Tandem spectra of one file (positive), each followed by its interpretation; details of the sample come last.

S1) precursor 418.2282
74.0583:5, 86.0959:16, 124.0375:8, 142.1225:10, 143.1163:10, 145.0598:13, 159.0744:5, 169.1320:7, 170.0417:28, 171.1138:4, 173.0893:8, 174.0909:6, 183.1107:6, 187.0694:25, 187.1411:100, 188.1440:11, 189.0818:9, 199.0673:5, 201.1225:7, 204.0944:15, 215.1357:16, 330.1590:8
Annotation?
Fragments: 187.0694 C7H11N2O4+, 86.0959 C5H12N+. C17H32N5O7+; most likely C17H31N5O7 as [M+H]+. No structure assigned. Class: Polypeptides. (p = 0.97). tR 0.8 min.
Chance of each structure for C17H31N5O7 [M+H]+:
  CCC(C)C(NC(=O)C(N)C(C)O)C(=O)NC(CC(N)=O)C(=O)NC(C)C(=O)O (in silico): 4%
  CC(C)CC(NC(=O)C(N)C(C)O)C(=O)NC(CC(N)=O)C(=O)NC(C)C(=O)O (in silico): 4%
  CC(C)CC(N)C(=O)NC(C(=O)NC(CC(N)=O)C(=O)NC(C)C(=O)O)C(C)O (in silico): 3%
  something else: 89%

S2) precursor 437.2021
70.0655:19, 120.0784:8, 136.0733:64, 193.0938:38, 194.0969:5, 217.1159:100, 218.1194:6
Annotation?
Fragments: 217.1159 C9H17N2O4+, 70.0655 C4H8N+. C20H29N4O7+; most likely C20H28N4O7 as [M+H]+. No structure assigned. (p = 0.97). tR 1.0 min.
Chance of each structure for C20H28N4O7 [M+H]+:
  CC(O)C(NC(=O)C1CCCN1C(=O)C(Cc1ccc(O)cc1)NC(=O)CN)C(=O)O (in silico): 8%
  CC(O)C(NC(=O)C(Cc1ccc(O)cc1)NC(=O)CN)C(=O)N1CCCC1C(=O)O (in silico): 5%
  something else: 87%

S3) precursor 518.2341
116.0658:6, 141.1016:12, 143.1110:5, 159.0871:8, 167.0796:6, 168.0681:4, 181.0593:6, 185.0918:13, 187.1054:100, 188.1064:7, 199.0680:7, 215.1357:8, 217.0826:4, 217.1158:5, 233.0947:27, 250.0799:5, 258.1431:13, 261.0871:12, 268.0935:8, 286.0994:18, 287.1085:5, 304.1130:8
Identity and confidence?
Unknown. tR 1.1 min.

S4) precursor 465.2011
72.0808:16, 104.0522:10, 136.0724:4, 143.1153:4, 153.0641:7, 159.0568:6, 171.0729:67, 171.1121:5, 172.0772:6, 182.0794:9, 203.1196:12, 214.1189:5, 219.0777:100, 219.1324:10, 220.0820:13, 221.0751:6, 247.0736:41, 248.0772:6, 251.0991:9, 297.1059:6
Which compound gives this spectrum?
Fragments: 219.1324 C9H19N2O4+, 203.1196 C9H19N2OS+, 104.0522 C4H10NS+, 72.0808 C4H10N+. C18H33N4O8S+; most likely C18H32N4O8S as [M+H]+. No structure assigned. (p = 0.96). tR 1.1 min.
Chance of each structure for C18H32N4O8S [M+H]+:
  CSCCC(NC(=O)C(N)CC(=O)O)C(=O)NC(C(=O)NC(C(=O)O)C(C)O)C(C)C (in silico): 11%
  CSCCC(NC(=O)C(N)CC(=O)O)C(=O)NC(C(=O)NC(C(=O)O)C(C)C)C(C)O (in silico): 3%
  something else: 86%

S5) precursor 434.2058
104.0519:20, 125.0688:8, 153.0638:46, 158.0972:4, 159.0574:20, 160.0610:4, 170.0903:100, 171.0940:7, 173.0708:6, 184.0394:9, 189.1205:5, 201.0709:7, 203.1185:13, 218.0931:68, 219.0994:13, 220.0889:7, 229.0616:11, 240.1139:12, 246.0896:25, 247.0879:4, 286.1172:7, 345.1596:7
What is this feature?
Peaks explained: 246.0896 C9H16N3O3S+, 170.0903 C7H12N3O2+, 159.0574 C6H11N2OS+, 153.0638 C7H9N2O2+. C17H32N5O6S+; most likely C17H31N5O6S as [M+H]+. No structure assigned. (p = 0.99). tR 1.3 min.
Chance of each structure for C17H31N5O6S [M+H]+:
  CSCCC(NC(=O)C(N)CC(N)=O)C(=O)NC(C(=O)NC(C)C(=O)O)C(C)C (in silico): 18%
  something else: 82%

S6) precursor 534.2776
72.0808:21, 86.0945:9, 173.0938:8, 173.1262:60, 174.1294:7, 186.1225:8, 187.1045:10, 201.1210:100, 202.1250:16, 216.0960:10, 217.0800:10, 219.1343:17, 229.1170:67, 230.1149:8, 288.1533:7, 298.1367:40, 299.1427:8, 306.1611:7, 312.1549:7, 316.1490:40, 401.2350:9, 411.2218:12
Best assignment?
Fragment formulas: 316.1490 C13H22N3O6+, 229.1170 C10H17N2O4+, 201.1210 C9H17N2O3+, 173.1262 C8H17N2O2+. C22H40N5O10+; most likely C22H39N5O10 as [M+H]+. No structure assigned. (p = 0.96). tR 1.4 min.
Chance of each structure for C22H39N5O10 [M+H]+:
  CC(C)CC(NC(=O)C(CO)NC(=O)C(CCC(=O)O)NC(=O)C(N)C(C)C)C(=O)NC(CO)C(=O)O (in silico): 6%
  CCC(C)C(NC(=O)C(CO)NC(=O)C(CCC(=O)O)NC(=O)C(N)C(C)C)C(=O)NC(CO)C(=O)O (in silico): 4%
  something else: 90%

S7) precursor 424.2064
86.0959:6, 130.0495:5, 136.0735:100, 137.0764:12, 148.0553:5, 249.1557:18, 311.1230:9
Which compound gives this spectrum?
Peaks explained: 136.0735 C8H10NO+, 130.0495 C5H8NO3+, 86.0959 C5H12N+. C20H30N3O7+; most likely C20H29N3O7 as [M+H]+. No structure assigned. (p = 0.98). tR 1.4 min.
Chance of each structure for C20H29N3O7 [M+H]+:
  Tyr-Leu-Glu, CC(C)CC(NC(=O)C(N)Cc1ccc(O)cc1)C(=O)NC(CCC(=O)O)C(=O)O: 49%
  Tyr-Ile-Glu, CCC(C)C(NC(=O)C(N)Cc1ccc(O)cc1)C(=O)NC(CCC(=O)O)C(=O)O: 5%
  something else: 46%

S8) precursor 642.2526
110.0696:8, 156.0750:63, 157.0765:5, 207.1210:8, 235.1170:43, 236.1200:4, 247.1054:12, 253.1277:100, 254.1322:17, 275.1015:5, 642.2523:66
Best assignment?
Fragments: 247.1054 C13H15N2O3+, 156.0750 C6H10N3O2+, 110.0696 C5H8N3+. C29H36N7O10+; most likely C29H35N7O10 as [M+H]+. No structure assigned. Class: Polypeptides. (p = 0.99). tR 1.4 min.
Chance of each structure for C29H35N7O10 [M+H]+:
  O=C(O)CC(NC(=O)C(Cc1ccc(O)cc1)NC(=O)C1CCC(=O)N1)C(=O)N1CCCC1C(=O)NC(Cc1cnc[nH]1)C(=O)O (in silico): 22%
  something else: 78%

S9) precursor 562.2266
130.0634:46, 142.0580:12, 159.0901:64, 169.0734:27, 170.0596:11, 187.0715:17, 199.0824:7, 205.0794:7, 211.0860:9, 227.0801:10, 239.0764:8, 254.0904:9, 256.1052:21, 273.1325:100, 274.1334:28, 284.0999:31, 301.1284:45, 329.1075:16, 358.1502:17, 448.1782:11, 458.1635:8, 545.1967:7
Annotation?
Fragments: 159.0901 C10H11N2+, 130.0634 C9H8N+. C24H32N7O9+; most likely C24H31N7O9 as [M+H]+. No structure assigned. Class: Polypeptides. (p = 0.98). tR 1.9 min.
Chance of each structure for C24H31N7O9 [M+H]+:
  NC(=O)CC(N)C(=O)NC(Cc1c[nH]c2ccccc12)C(=O)NCC(=O)NC(CCC(=O)O)C(=O)NCC(=O)O (in silico): 22%
  something else: 78%

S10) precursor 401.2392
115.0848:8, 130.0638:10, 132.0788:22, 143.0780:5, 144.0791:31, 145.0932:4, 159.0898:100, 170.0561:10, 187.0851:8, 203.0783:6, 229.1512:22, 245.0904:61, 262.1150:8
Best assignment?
Composition C18H33N4O6+; not identified further. This ion alone may not settle the call. (p = 0.94). tR 2.3 min.

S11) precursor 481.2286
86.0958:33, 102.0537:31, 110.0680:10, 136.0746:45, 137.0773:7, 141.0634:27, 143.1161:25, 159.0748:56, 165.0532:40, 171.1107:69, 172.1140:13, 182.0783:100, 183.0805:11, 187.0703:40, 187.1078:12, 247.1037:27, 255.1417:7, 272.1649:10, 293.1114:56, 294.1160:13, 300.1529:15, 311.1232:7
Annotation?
C22H33N4O8+; most likely C22H32N4O8 as [M+H]+. No structure assigned. Class: Polypeptides. (p = 0.97). tR 2.4 min.
Chance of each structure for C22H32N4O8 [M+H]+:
  CC(C)CC(N)C(=O)NCC(=O)NC(CCC(=O)O)C(=O)NC(Cc1ccc(O)cc1)C(=O)O (in silico): 7%
  CCC(C)C(N)C(=O)NCC(=O)NC(CCC(=O)O)C(=O)NC(Cc1ccc(O)cc1)C(=O)O (in silico): 5%
  something else: 88%

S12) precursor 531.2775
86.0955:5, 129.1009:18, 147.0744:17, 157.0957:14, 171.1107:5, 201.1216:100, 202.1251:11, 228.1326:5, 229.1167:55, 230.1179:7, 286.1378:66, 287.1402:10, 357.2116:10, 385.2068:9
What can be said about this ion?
No confident match or formula. tR 2.5 min.

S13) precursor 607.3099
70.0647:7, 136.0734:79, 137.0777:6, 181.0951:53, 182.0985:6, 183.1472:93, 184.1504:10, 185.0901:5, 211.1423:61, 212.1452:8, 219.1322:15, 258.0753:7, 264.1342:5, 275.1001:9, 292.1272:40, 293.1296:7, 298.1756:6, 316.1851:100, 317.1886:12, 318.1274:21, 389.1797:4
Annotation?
Fragments: 316.1851 C14H26N3O5+, 211.1423 C11H19N2O2+, 183.1472 C10H19N2O+. C28H43N6O9+; most likely C28H42N6O9 as [M+H]+. No structure assigned. Class: Polypeptides. (p = 0.99). tR 2.6 min.
Chance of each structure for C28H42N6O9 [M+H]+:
  CC(C)CC(NC(=O)C1CCCN1C(=O)C(CCC(N)=O)NC(=O)C(N)Cc1ccc(O)cc1)C(=O)NC(CO)C(=O)O (in silico): 8%
  CCC(C)C(NC(=O)C1CCCN1C(=O)C(CCC(N)=O)NC(=O)C(N)Cc1ccc(O)cc1)C(=O)NC(CO)C(=O)O (in silico): 5%
  something else: 87%

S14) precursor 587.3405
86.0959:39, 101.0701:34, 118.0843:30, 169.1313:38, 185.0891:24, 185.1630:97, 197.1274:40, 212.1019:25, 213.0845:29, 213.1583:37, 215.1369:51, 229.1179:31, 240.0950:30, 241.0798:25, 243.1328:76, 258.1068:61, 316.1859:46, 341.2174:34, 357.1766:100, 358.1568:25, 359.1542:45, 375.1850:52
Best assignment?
Fragment formulas: 375.1850 C15H27N4O7+, 357.1766 C15H25N4O6+, 258.1068 C10H16N3O5+, 185.1630 C10H21N2O+. C26H47N6O9+; most likely C26H46N6O9 as [M+H]+. No structure assigned. (p = 0.93). tR 2.7 min.

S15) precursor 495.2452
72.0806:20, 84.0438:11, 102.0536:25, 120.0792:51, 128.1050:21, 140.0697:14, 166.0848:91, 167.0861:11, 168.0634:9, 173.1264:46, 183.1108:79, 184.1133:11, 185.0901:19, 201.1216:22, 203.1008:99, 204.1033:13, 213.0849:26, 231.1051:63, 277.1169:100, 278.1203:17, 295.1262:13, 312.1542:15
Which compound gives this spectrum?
Main product ions: 277.1169 C14H17N2O4+, 231.1051 C8H15N4O4+, 203.1008 C8H15N2O4+, 183.1108 C9H15N2O2+, 173.1264 C8H17N2O2+, 166.0848 C9H12NO2+. C23H35N4O8+; most likely C23H34N4O8 as [M+H]+. No structure assigned. (p = 0.94). tR 2.8 min.
Chance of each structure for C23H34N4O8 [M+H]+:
  CC(C)C(N)C(=O)NC(C(=O)NC(CCC(=O)O)C(=O)NC(Cc1ccccc1)C(=O)O)C(C)O (in silico): 19%
  something else: 81%

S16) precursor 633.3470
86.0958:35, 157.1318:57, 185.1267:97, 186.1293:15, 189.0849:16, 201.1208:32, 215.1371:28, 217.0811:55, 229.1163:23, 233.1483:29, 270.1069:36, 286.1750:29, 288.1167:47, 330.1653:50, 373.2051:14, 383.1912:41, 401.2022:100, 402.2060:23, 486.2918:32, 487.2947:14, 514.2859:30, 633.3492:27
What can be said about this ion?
Peaks explained: 401.2022 C17H29N4O7+, 185.1267 C9H17N2O2+. C27H49N6O11+; most likely C27H48N6O11 as [M+H]+. No structure assigned. (p = 0.99). tR 2.9 min.

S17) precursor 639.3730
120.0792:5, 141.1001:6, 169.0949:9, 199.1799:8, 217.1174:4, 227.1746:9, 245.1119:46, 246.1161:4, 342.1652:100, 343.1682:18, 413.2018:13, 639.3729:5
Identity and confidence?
Main product ions: 413.2018 C18H29N4O7+, 227.1746 C12H23N2O2+, 169.0949 C8H13N2O2+. C30H51N6O9+; most likely C30H50N6O9 as [M+H]+. No structure assigned. Class: Polypeptides. (p = 0.96). tR 3.0 min.

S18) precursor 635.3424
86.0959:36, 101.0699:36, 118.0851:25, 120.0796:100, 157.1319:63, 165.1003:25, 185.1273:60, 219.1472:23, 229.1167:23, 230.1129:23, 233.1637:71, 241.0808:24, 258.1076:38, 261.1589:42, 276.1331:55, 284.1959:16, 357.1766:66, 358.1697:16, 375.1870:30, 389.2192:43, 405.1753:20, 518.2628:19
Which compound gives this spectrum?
Main product ions: 233.1637 C14H21N2O+, 157.1319 C8H17N2O+. C30H47N6O9+; most likely C30H46N6O9 as [M+H]+. No structure assigned. Class: Carboxylic acids and derivatives. (p = 0.97). tR 3.2 min.
Chance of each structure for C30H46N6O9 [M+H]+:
  CCC(C)C(N)C(=O)NC(Cc1ccccc1)C(=O)NC(CCC(N)=O)C(=O)NC(CCC(=O)O)C(=O)NC(C(=O)O)C(C)C (in silico): 22%
  something else: 78%

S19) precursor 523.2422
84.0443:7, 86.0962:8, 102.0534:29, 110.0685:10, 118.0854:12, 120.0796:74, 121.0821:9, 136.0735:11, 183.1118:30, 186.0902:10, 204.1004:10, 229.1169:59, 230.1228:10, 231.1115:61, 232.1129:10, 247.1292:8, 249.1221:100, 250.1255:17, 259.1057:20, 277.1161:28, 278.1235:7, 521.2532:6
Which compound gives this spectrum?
Fragments: 249.1221 C13H17N2O3+, 231.1115 C13H15N2O2+, 229.1169 C10H17N2O4+. C24H35N4O9+; most likely C24H34N4O9 as [M+H]+. No structure assigned. Class: Polypeptides. (p = 0.96). tR 3.2 min.
Chance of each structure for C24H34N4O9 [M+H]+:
  CC(C)C(NC(=O)C(CCC(=O)O)NC(=O)C(Cc1ccccc1)NC(=O)C(N)CCC(=O)O)C(=O)O (in silico): 22%
  something else: 78%

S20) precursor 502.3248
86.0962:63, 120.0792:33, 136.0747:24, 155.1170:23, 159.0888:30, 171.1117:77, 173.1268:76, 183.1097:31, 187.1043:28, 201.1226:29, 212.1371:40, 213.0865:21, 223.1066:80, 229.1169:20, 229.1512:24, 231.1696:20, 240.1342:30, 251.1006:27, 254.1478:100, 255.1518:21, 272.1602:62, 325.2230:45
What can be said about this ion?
C23H44N5O7+; most likely C23H43N5O7 as [M+H]+. No structure assigned. (p = 0.93). tR 3.3 min.

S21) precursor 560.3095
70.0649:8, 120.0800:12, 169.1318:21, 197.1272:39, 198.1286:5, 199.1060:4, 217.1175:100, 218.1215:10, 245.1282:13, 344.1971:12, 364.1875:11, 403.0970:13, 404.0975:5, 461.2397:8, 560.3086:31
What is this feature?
Fragments: 364.1875 C23H26NO3+, 245.1282 C14H17N2O2+, 217.1175 C9H17N2O4+, 197.1272 C10H17N2O2+, 169.1318 C9H17N2O+, 70.0649 C4H8N+. C28H42N5O7+; most likely C28H41N5O7 as [M+H]+. No structure assigned. (p = 0.98). tR 3.3 min.
Chance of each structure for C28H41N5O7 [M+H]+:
  CC(C)C(N)C(=O)N1CCCC1C(=O)NC(Cc1ccccc1)C(=O)N1CCCC1C(=O)NC(C(=O)O)C(C)O (in silico): 23%
  something else: 77%

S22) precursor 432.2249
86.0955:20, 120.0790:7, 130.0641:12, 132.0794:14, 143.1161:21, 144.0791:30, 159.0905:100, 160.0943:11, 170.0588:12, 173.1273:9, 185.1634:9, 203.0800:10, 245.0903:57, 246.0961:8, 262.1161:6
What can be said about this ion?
Peaks explained: 245.0903 C13H13N2O3+, 159.0905 C10H11N2+, 144.0791 C10H10N+. C21H30N5O5+; most likely C21H29N5O5 as [M+H]+. No structure assigned. Class: Polypeptides. (p = 0.98). tR 3.3 min.

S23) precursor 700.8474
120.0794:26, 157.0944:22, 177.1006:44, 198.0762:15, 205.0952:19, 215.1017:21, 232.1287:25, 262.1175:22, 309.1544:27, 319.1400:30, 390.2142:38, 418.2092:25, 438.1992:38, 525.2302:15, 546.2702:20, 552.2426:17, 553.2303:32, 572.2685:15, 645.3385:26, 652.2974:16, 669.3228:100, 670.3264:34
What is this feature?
No annotation. tR 3.4 min.

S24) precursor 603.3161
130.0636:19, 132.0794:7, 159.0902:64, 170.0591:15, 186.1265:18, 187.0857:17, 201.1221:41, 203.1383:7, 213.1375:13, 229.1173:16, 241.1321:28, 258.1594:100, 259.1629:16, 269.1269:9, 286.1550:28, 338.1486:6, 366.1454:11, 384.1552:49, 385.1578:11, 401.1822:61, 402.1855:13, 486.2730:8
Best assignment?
Fragment formulas: 384.1552 C20H22N3O5+, 201.1221 C9H17N2O3+, 159.0902 C10H11N2+. C29H43N6O8+; most likely C29H42N6O8 as [M+H]+. No structure assigned. (p = 0.99). tR 3.4 min.
Chance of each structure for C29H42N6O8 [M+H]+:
  CCC(C)C(NC(=O)C(CC(=O)O)NC(=O)C(NC(=O)C(N)Cc1c[nH]c2ccccc12)C(C)C)C(=O)NC(C)C(=O)O (in silico): 8%
  CC(C)CC(NC(=O)C(CC(=O)O)NC(=O)C(NC(=O)C(N)Cc1c[nH]c2ccccc12)C(C)C)C(=O)NC(C)C(=O)O (in silico): 7%
  something else: 85%

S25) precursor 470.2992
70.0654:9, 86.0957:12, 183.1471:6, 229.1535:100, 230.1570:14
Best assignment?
Composition C22H40N5O6+; not identified further. Class: Polypeptides. (p = 0.96). tR 3.5 min.

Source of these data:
Species: Mus musculus
Mass spectrometer: impact
Preparation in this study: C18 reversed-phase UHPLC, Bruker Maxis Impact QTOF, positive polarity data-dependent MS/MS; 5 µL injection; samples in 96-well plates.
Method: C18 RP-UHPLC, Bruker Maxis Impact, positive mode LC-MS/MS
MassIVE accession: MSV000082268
